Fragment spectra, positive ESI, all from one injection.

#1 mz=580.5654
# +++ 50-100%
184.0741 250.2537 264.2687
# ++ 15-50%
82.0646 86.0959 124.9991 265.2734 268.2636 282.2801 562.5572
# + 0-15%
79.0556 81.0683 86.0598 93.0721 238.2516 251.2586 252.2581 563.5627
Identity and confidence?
Fragments are those of a ceramide. Mass fits Cer 37:1;O2, C37H73NO3, as [M+H]+. Retention 6.7 min.

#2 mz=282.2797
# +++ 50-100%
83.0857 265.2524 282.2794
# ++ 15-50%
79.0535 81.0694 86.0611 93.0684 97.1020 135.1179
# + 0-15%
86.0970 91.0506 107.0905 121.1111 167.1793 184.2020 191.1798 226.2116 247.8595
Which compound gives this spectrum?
Peaks explained: 265.2524 C18H33O+, 97.1020 C7H13+, 83.0857 C6H11+. The ion is C18H36NO+. (p = 1.00). Retention 3.8 min.

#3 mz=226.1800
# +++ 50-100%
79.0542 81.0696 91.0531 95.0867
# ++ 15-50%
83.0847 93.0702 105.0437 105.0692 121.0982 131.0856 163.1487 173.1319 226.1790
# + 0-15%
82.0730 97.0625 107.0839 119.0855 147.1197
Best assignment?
Fragment formulas: 105.0692 C8H9+, 93.0702 C7H9+, 91.0531 C7H7+, 83.0847 C6H11+, 81.0696 C6H9+, 79.0542 C6H7+. The ion is C13H24NO2+. (p = 0.99). Retention 4.1 min.

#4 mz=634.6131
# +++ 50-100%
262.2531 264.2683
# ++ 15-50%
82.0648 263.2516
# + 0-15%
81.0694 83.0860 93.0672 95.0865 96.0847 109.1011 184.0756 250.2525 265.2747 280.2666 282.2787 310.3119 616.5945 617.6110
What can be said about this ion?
Main product ions: 264.2683 C18H34N+, 262.2531 C18H32N+, 250.2525 C17H32N+, 82.0648 C5H8N+. Level 3: Cer 41:2;O2 | C41H79NO3 | [M+H]+. Retention 7.2 min.

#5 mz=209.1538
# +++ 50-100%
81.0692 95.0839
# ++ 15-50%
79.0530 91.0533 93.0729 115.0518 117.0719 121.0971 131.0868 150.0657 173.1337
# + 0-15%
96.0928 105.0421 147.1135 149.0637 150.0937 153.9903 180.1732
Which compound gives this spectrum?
Assigned ions: 95.0839 C7H11+, 91.0533 C7H7+, 81.0692 C6H9+, 79.0530 C6H7+. The ion is C13H21O2+. (p = 0.99). Retention 4.1 min.

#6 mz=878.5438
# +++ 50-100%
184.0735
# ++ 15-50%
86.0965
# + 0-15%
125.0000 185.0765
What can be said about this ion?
No annotation. Retention 3.7 min.

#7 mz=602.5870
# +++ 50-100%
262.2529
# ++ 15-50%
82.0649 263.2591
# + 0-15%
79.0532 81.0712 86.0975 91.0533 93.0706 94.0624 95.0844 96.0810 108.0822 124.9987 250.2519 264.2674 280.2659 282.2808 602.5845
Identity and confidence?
Fragment formulas: 262.2529 C18H32N+, 250.2519 C17H32N+, 82.0649 C5H8N+. The ion is C40H76NO2+. (p = 1.00). Retention 7.0 min.

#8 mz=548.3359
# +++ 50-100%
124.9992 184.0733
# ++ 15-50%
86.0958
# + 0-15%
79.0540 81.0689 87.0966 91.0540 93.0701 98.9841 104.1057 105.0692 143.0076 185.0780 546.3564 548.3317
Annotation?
Assigned ions: 104.1057 C5H14NO+, 98.9841 H4O4P+, 86.0958 C5H12N+, 81.0689 C6H9+. The ion is C27H51NO8P+. (p = 0.94). Retention 3.0 min.

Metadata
Organism: Mus musculus
Instrument: maXis
Study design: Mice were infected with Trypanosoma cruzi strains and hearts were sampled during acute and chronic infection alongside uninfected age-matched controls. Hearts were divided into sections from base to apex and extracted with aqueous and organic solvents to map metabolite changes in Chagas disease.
Material: heart tissue
Health: uninfected control
Project: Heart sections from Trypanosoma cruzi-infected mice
